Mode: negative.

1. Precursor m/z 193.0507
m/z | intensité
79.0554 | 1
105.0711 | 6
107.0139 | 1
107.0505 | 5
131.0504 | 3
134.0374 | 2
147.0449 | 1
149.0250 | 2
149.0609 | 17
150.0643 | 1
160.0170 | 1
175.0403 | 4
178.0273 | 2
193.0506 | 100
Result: Composition C10H9O4-; not identified further. Likely class: Benzene and substituted derivatives. Estimated probability 1.00. Energy setting: 27.5.
Peaks:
- 193.0506 C10H9O4- (precursor)
- 175.0403 C10H7O3- (H2O lost)
- 149.0609 C9H9O2- (CO2 lost)
- 149.0250 C8H5O3- (C2H4O lost)
- 147.0449 C9H7O2- (CH2O2 lost)
- 134.0374 C8H6O2-•
- 131.0504 C9H7O- (CH2O3 lost)
- 107.0505 C7H7O- (C3H2O3 lost)
- 105.0711 C8H9- (C2O4 lost)

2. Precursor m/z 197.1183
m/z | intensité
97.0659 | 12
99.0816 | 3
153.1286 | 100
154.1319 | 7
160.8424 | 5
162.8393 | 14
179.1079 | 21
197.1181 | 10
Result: Composition C11H17O3-; not identified further. Estimated probability 1.00. Energy setting: 27.5.
Peaks:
- 197.1181 C11H17O3- (precursor)
- 179.1079 C11H15O2- (H2O lost)
- 153.1286 C10H17O- (CO2 lost)
- 97.0659 C6H9O- (C5H8O2 lost)

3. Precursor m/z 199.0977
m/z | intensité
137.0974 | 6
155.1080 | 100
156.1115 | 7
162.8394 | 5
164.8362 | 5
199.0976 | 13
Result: C10H15O4-; most likely C10H16O4 as [M-H]-. No structure assigned. Estimated probability 0.98. Energy setting: 27.5.
Candidates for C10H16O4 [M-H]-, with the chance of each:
- 2,7-dimethyloct-4-enedioic acid, CC(CC=CCC(C)C(=O)O)C(=O)O: 11%
- 2,6R-Dimethyl-2E-octen-1,8-dioic acid, CC(=CCCC(C)CC(=O)O)C(=O)O: 7%
- not listed: 82%
Peaks:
- 199.0976 C10H15O4- (precursor)
- 155.1080 C9H15O2- (CO2 lost)
- 137.0974 C9H13O- (CH2O3 lost)

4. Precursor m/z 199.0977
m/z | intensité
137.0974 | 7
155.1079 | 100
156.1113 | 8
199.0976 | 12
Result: C10H15O4-; most likely C10H16O4 as [M-H]-. No structure assigned. Estimated probability 1.00. Energy setting: 27.5.
Candidates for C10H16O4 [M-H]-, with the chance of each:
- 2,7-dimethyloct-4-enedioic acid, CC(CC=CCC(C)C(=O)O)C(=O)O: 11%
- 2,6R-Dimethyl-2E-octen-1,8-dioic acid, CC(=CCCC(C)CC(=O)O)C(=O)O: 7%
- not listed: 82%
Peaks:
- 199.0976 C10H15O4- (precursor)
- 155.1079 C9H15O2- (CO2 lost)
- 137.0974 C9H13O- (CH2O3 lost)

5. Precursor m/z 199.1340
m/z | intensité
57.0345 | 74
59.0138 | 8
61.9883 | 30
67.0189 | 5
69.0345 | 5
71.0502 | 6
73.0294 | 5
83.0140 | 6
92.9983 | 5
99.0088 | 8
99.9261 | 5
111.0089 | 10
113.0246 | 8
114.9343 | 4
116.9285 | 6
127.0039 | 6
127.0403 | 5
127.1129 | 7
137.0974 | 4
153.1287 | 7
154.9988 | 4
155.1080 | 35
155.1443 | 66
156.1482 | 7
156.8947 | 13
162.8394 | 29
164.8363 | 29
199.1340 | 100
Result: Composition C11H19O3-; not identified further. Estimated probability 1.00. Energy setting: 27.5.
Peaks:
- 199.1340 C11H19O3- (precursor)
- 155.1443 C10H19O- (CO2 lost)
- 155.1080 C9H15O2- (C2H4O lost)
- 153.1287 C10H17O- (CH2O2 lost)
- 137.0974 C9H13O- (C2H6O2 lost)
- 127.1129 C8H15O- (C3H4O2 lost)
- 127.0403 C6H7O3- (C5H12 lost)
- 113.0246 C5H5O3- (C6H14 lost)
- 99.0088 C4H3O3- (C7H16 lost)
- 83.0140 C4H3O2- (C7H16O lost)
- 73.0294 C3H5O2- (C8H14O lost)
- 71.0502 C4H7O- (C7H12O2 lost)
- 69.0345 C4H5O- (C7H14O2 lost)
- 67.0189 C4H3O- (C7H16O2 lost)
- 59.0138 C2H3O2- (C9H16O lost)
- 57.0345 C3H5O- (C8H14O2 lost)

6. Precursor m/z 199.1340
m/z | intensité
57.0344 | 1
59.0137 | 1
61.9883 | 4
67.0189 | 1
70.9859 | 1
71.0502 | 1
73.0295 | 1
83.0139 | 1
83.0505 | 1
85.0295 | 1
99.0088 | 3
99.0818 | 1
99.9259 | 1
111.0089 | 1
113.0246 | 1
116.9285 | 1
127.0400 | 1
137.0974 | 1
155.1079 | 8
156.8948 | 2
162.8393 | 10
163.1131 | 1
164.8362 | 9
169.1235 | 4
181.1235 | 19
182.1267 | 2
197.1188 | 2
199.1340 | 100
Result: Composition C11H19O3-; not identified further. Estimated probability 1.00. Energy setting: 27.5.
Peaks:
- 199.1340 C11H19O3- (precursor)
- 181.1235 C11H17O2- (H2O lost)
- 169.1235 C10H17O2- (CH2O lost)
- 163.1131 C11H15O- (2 H2O lost)
- 155.1079 C9H15O2- (C2H4O lost)
- 137.0974 C9H13O- (C2H6O2 lost)
- 113.0246 C5H5O3- (C6H14 lost)
- 99.0818 C6H11O- (C5H8O2 lost)
- 99.0088 C4H3O3- (C7H16 lost)
- 85.0295 C4H5O2- (C7H14O lost)
- 83.0139 C4H3O2- (C7H16O lost)
- 73.0295 C3H5O2- (C8H14O lost)
- 71.0502 C4H7O- (C7H12O2 lost)
- 59.0137 C2H3O2- (C9H16O lost)

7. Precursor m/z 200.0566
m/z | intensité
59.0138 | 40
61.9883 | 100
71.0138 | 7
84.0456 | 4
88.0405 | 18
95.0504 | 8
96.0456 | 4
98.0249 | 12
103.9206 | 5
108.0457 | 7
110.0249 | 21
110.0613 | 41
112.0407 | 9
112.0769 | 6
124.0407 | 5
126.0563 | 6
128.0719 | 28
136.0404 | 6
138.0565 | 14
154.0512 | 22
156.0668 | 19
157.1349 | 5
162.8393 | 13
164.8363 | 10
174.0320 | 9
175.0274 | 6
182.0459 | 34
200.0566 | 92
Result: Composition C8H10NO5-; not identified further. Estimated probability 0.99. Energy setting: 27.5.
Peaks:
- 200.0566 C8H10NO5- (precursor)
- 182.0459 C8H8NO4- (H2O lost)
- 156.0668 C7H10NO3- (CO2 lost)
- 154.0512 C7H8NO3- (CH2O2 lost)
- 138.0565 C7H8NO2- (CH2O3 lost)
- 136.0404 C7H6NO2- (CH2O2 + H2O lost)
- 128.0719 C6H10NO2- (C2O3 lost)
- 126.0563 C6H8NO2- (C2H2O3 lost)
- 124.0407 C6H6NO2- (C2H4O3 lost)
- 112.0769 C6H10NO- (C2O4 lost)
- 112.0407 C5H6NO2- (C3H4O3 lost)
- 110.0613 C6H8NO- (C2H2O4 lost)
- 110.0249 C5H4NO2- (C3H6O3 lost)
- 108.0457 C6H6NO- (C2H4O4 lost)
- 98.0249 C4H4NO2- (C4H6O3 lost)
- 96.0456 C5H6NO- (C3H4O4 lost)
- 95.0504 C6H7O- (C2H3NO4 lost)
- 88.0405 C3H6NO2- (C5H4O3 lost)
- 84.0456 C4H6NO- (C4H4O4 lost)
- 71.0138 C3H3O2- (C5H7NO3 lost)
- 59.0138 C2H3O2- (C6H7NO3 lost)

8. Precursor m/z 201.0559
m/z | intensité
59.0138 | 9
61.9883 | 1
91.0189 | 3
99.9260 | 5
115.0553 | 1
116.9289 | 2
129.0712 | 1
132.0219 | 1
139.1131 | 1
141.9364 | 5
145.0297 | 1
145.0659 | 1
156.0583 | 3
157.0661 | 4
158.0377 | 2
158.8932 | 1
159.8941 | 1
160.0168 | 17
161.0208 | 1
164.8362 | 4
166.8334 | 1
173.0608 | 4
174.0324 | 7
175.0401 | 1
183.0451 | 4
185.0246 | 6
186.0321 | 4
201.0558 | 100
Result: C12H9O3-; most likely C12H10O3 as [M-H]-. No structure assigned. Estimated probability 0.97. Energy setting: 27.5.
Peaks:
- 201.0558 C12H9O3- (precursor)
- 186.0321 C11H6O3-•
- 183.0451 C12H7O2- (H2O lost)
- 175.0401 C10H7O3- (C2H2 lost)
- 174.0324 C10H6O3-•
- 173.0608 C11H9O2- (CO lost)
- 158.0377 C10H6O2-•
- 157.0661 C11H9O- (CO2 lost)
- 156.0583 C11H8O-•
- 145.0659 C10H9O- (C2O2 lost)
- 145.0297 C9H5O2- (C3H4O lost)
- 129.0712 C10H9- (C2O3 lost)
- 115.0553 C9H7- (C3H2O3 lost)
- 59.0138 C2H3O2- (C10H6O lost)

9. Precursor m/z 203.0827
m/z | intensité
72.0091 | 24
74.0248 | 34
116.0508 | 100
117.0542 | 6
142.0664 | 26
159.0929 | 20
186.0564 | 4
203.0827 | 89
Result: Putatively Tryptophan (C11H12N2O2, [M-H]-): NC(Cc1c[nH]c2ccccc12)C(=O)O. Class: Indoles and derivatives. Energy setting: 27.5.
Peaks:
- 203.0827 C11H11N2O2- (precursor)
- 186.0564 C11H8NO2- (NH3 lost)
- 159.0929 C10H11N2- (CO2 lost)
- 142.0664 C10H8N- (CH3NO2 lost)
- 116.0508 C8H6N- (C3H5NO2 lost)
- 74.0248 C2H4NO2- glycinate
- 72.0091 C2H2NO2- (C9H9N lost)

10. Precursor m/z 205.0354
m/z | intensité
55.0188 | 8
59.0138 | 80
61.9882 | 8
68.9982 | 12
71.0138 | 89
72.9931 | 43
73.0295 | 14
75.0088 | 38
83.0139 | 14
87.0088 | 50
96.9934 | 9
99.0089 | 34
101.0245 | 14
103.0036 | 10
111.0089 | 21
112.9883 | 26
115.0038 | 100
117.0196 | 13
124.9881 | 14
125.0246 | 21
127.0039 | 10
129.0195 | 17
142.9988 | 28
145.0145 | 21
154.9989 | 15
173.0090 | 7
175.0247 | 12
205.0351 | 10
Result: Composition C7H9O7-; not identified further. Estimated probability 1.00. Energy setting: 27.5.
Peaks:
- 205.0351 C7H9O7- (precursor)
- 175.0247 C6H7O6- (CH2O lost)
- 173.0090 C6H5O6- (CH4O lost)
- 145.0145 C5H5O5- (C2H4O2 lost)
- 142.9988 C5H3O5- (C2H6O2 lost)
- 129.0195 C5H5O4- (C2H4O3 lost)
- 127.0039 C5H3O4- (C2H6O3 lost)
- 125.0246 C6H5O3- (CH4O4 lost)
- 117.0196 C4H5O4- (C3H4O3 lost)
- 115.0038 C4H3O4- (C3H6O3 lost)
- 112.9883 C4HO4- (C3H8O3 lost)
- 111.0089 C5H3O3- (C2H6O4 lost)
- 103.0036 C3H3O4- (C4H6O3 lost)
- 101.0245 C4H5O3- (C3H4O4 lost)
- 99.0089 C4H3O3- (C3H6O4 lost)
- 96.9934 C4HO3- (C3H8O4 lost)
- 87.0088 C3H3O3- (C4H6O4 lost)
- 83.0139 C4H3O2- (C3H6O5 lost)
- 75.0088 C2H3O3- (C5H6O4 lost)
- 73.0295 C3H5O2- (C4H4O5 lost)
- 72.9931 C2HO3- (C5H8O4 lost)
- 71.0138 C3H3O2- (C4H6O5 lost)
- 68.9982 C3HO2- (C4H8O5 lost)
- 59.0138 C2H3O2- (C5H6O5 lost)
- 55.0188 C3H3O- (C4H6O6 lost)

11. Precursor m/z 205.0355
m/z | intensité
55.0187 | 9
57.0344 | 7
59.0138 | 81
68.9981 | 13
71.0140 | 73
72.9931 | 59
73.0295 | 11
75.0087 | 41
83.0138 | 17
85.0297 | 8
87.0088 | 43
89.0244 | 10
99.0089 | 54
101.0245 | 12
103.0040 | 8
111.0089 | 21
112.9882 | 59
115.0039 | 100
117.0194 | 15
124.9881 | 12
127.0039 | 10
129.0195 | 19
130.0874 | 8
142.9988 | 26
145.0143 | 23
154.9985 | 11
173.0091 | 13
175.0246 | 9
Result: Composition C7H9O7-; not identified further. Estimated probability 1.00. Energy setting: 27.5.
Peaks:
- 175.0246 C6H7O6- (CH2O lost)
- 173.0091 C6H5O6- (CH4O lost)
- 145.0143 C5H5O5- (C2H4O2 lost)
- 142.9988 C5H3O5- (C2H6O2 lost)
- 129.0195 C5H5O4- (C2H4O3 lost)
- 127.0039 C5H3O4- (C2H6O3 lost)
- 117.0194 C4H5O4- (C3H4O3 lost)
- 115.0039 C4H3O4- (C3H6O3 lost)
- 112.9882 C4HO4- (C3H8O3 lost)
- 111.0089 C5H3O3- (C2H6O4 lost)
- 103.0040 C3H3O4- (C4H6O3 lost)
- 101.0245 C4H5O3- (C3H4O4 lost)
- 99.0089 C4H3O3- (C3H6O4 lost)
- 89.0244 C3H5O3- (C4H4O4 lost)
- 87.0088 C3H3O3- (C4H6O4 lost)
- 85.0297 C4H5O2- (C3H4O5 lost)
- 83.0138 C4H3O2- (C3H6O5 lost)
- 75.0087 C2H3O3- (C5H6O4 lost)
- 73.0295 C3H5O2- (C4H4O5 lost)
- 72.9931 C2HO3- (C5H8O4 lost)
- 71.0140 C3H3O2- (C4H6O5 lost)
- 68.9981 C3HO2- (C4H8O5 lost)
- 59.0138 C2H3O2- (C5H6O5 lost)
- 57.0344 C3H5O- (C4H4O6 lost)
- 55.0187 C3H3O- (C4H6O6 lost)

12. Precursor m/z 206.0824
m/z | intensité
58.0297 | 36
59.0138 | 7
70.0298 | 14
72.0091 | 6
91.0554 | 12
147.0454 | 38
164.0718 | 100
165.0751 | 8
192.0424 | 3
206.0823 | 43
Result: C11H13NO3, seen as [M-H]-. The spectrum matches N-acetylphenylalanine, CC(=O)NC(Cc1ccccc1)C(=O)O (MSI level 2). Compound class: Organic acids and derivatives / Carboxylic acids and derivatives. Energy setting: 27.5.
Peaks:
- 206.0823 C11H12NO3- (precursor)
- 164.0718 C9H10NO2- (C2H2O lost)
- 147.0454 C9H7O2- (C2H5NO lost)
- 91.0554 C7H7- (C4H5NO3 lost)
- 72.0091 C2H2NO2- (C9H10O lost)
- 70.0298 C3H4NO- (C8H8O2 lost)
- 58.0297 C2H4NO- (C9H8O2 lost)

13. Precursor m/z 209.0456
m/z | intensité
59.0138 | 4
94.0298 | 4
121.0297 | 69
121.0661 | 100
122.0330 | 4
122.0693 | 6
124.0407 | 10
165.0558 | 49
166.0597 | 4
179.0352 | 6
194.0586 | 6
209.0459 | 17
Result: C10H9O5-; most likely C10H10O5 as [M-H]-. No structure assigned. Estimated probability 0.97. Energy setting: 27.5.
Candidates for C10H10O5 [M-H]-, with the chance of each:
- Hydroxyferulic acid, COc1cc(C=CC(=O)O)cc(O)c1O: 29%
- Alcanivorone, CC(=Cc1cc(O)c(=O)oc1C)C(=O)O: 3%
- not listed: 68%
Peaks:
- 209.0459 C10H9O5- (precursor)
- 179.0352 C9H7O4- (CH2O lost)
- 165.0558 C9H9O3- (CO2 lost)
- 121.0661 C8H9O- (C2O4 lost)
- 121.0297 C7H5O2- (C3H4O3 lost)

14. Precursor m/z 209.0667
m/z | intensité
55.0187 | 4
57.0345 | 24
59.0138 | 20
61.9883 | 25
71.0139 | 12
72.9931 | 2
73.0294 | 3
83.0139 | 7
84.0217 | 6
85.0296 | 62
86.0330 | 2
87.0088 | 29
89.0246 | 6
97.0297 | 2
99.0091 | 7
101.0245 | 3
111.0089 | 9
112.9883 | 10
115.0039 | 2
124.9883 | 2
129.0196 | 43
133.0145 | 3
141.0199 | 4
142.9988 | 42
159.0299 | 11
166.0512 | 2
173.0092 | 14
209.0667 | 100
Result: Composition C7H13O7-; not identified further. Estimated probability 1.00. Energy setting: 27.5.
Peaks:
- 209.0667 C7H13O7- (precursor)
- 159.0299 C6H7O5- (CH6O2 lost)
- 142.9988 C5H3O5- (C2H10O2 lost)
- 141.0199 C6H5O4- (CH8O3 lost)
- 133.0145 C4H5O5- (C3H8O2 lost)
- 129.0196 C5H5O4- (C2H8O3 lost)
- 112.9883 C4HO4- (C3H12O3 lost)
- 111.0089 C5H3O3- (C2H10O4 lost)
- 101.0245 C4H5O3- (C3H8O4 lost)
- 99.0091 C4H3O3- (C3H10O4 lost)
- 97.0297 C5H5O2- (C2H8O5 lost)
- 89.0246 C3H5O3- (C4H8O4 lost)
- 87.0088 C3H3O3- (C4H10O4 lost)
- 85.0296 C4H5O2- (C3H8O5 lost)
- 83.0139 C4H3O2- (C3H10O5 lost)
- 73.0294 C3H5O2- (C4H8O5 lost)
- 71.0139 C3H3O2- (C4H10O5 lost)
- 59.0138 C2H3O2- (C5H10O5 lost)
- 57.0345 C3H5O- (C4H8O6 lost)
- 55.0187 C3H3O- (C4H10O6 lost)

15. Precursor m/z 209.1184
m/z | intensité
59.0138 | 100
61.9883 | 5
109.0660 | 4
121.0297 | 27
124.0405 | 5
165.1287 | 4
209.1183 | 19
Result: Putatively Jasmonic acid (C12H18O3, [M-H]-): CCC=CCC1C(=O)CCC1CC(=O)O. Class: Fatty Acyls. Energy setting: 27.5.
Peaks:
- 209.1183 C12H17O3- (precursor)
- 165.1287 C11H17O- (CO2 lost)
- 109.0660 C7H9O- (C5H8O2 lost)
- 59.0138 C2H3O2- acetate or sugar cross-ring ion

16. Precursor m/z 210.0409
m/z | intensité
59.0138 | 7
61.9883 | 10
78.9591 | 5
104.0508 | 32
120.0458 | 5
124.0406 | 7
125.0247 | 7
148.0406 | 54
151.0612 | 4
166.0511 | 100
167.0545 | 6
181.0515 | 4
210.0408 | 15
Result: Composition C9H8NO5-; not identified further. Estimated probability 1.00. Energy setting: 27.5.
Peaks:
- 210.0408 C9H8NO5- (precursor)
- 166.0511 C8H8NO3- (CO2 lost)
- 148.0406 C8H6NO2- (CH2O3 lost)
- 125.0247 C6H5O3- (C3H3NO2 lost)
- 124.0406 C6H6NO2- (C3H2O3 lost)
- 120.0458 C7H6NO- (C2H2O4 lost)
- 104.0508 C7H6N- (C2H2O5 lost)
- 59.0138 C2H3O2- (C7H5NO3 lost)

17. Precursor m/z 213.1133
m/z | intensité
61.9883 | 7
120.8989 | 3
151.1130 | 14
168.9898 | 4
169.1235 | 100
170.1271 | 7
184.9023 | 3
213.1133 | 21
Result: C11H17O4-; most likely C11H18O4 as [M-H]-. No structure assigned. Estimated probability 0.98. Energy setting: 27.5.
Peaks:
- 213.1133 C11H17O4- (precursor)
- 169.1235 C10H17O2- (CO2 lost)
- 151.1130 C10H15O- (CH2O3 lost)

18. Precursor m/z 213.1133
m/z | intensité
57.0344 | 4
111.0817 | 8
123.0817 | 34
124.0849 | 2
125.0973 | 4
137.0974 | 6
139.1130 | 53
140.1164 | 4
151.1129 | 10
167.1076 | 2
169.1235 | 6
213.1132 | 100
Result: C11H17O4-; most likely C11H18O4 as [M-H]-. No structure assigned. Estimated probability 0.98. Energy setting: 27.5.
Peaks:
- 213.1132 C11H17O4- (precursor)
- 169.1235 C10H17O2- (CO2 lost)
- 151.1129 C10H15O- (CH2O3 lost)
- 139.1130 C9H15O- (C2H2O3 lost)
- 137.0974 C9H13O- (C2H4O3 lost)
- 125.0973 C8H13O- (C3H4O3 lost)
- 123.0817 C8H11O- (C3H6O3 lost)
- 111.0817 C7H11O- (C4H6O3 lost)
- 57.0344 C3H5O- (C8H12O3 lost)

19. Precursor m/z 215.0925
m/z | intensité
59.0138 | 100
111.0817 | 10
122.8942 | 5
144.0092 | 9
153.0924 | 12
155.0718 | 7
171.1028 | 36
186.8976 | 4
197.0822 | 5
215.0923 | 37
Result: C10H15O5-; most likely C10H16O5 as [M-H]-. No structure assigned. Estimated probability 0.97. Energy setting: 27.5.
Peaks:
- 215.0923 C10H15O5- (precursor)
- 197.0822 C10H13O4- (H2O lost)
- 171.1028 C9H15O3- (CO2 lost)
- 155.0718 C8H11O3- (C2H4O2 lost)
- 153.0924 C9H13O2- (CH2O3 lost)
- 111.0817 C7H11O- (C3H4O4 lost)
- 59.0138 C2H3O2- (C8H12O3 lost)

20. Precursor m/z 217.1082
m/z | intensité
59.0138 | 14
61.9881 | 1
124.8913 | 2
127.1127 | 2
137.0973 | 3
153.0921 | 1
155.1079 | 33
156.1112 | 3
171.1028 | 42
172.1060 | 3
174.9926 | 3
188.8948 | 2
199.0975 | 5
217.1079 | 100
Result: Composition C10H17O5-; not identified further. Estimated probability 1.00. Energy setting: 27.5.
Peaks:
- 217.1079 C10H17O5- (precursor)
- 199.0975 C10H15O4- (H2O lost)
- 171.1028 C9H15O3- (CH2O2 lost)
- 155.1079 C9H15O2- (CH2O3 lost)
- 137.0973 C9H13O- (CH4O4 lost)
- 127.1127 C8H15O- (C2H2O4 lost)
- 59.0138 C2H3O2- (C8H14O3 lost)

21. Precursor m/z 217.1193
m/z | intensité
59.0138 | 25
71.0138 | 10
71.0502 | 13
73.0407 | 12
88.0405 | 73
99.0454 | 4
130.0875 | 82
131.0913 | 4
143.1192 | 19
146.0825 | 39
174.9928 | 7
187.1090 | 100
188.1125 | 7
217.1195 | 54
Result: Composition C9H17N2O4-; not identified further. Likely class: Carboxylic acids and derivatives. Estimated probability 1.00. Energy setting: 27.5.
Peaks:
- 217.1195 C9H17N2O4- (precursor)
- 187.1090 C8H15N2O3- (CH2O lost)
- 146.0825 C6H12NO3- (C3H5NO lost)
- 143.1192 C7H15N2O- (C2H2O3 lost)
- 130.0875 C6H12NO2- (C3H5NO2 lost)
- 99.0454 C5H7O2- (C4H10N2O2 lost)
- 88.0405 C3H6NO2- (C6H11NO2 lost)
- 73.0407 C2H5N2O- (C7H12O3 lost)
- 71.0502 C4H7O- (C5H10N2O3 lost)
- 71.0138 C3H3O2- (C6H14N2O2 lost)
- 59.0138 C2H3O2- (C7H14N2O2 lost)

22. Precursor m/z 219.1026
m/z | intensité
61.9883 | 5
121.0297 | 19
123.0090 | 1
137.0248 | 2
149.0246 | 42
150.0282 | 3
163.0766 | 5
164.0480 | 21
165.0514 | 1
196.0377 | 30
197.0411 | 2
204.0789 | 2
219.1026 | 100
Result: Composition C13H15O3-; not identified further. Likely class: Benzene and substituted derivatives. Estimated probability 1.00. Energy setting: 27.5.
Peaks:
- 219.1026 C13H15O3- (precursor)
- 164.0480 C9H8O3-•
- 163.0766 C10H11O2- (C3H4O lost)
- 149.0246 C8H5O3- (C5H10 lost)
- 137.0248 C7H5O3- (C6H10 lost)
- 121.0297 C7H5O2- (C6H10O lost)

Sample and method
Species named by the depositors: Coriandrum sativum
Mass spectrometer: Q Exactive
Title: Reference metabolome of Coriandrum sativum, several tissues, redundant spectra removed
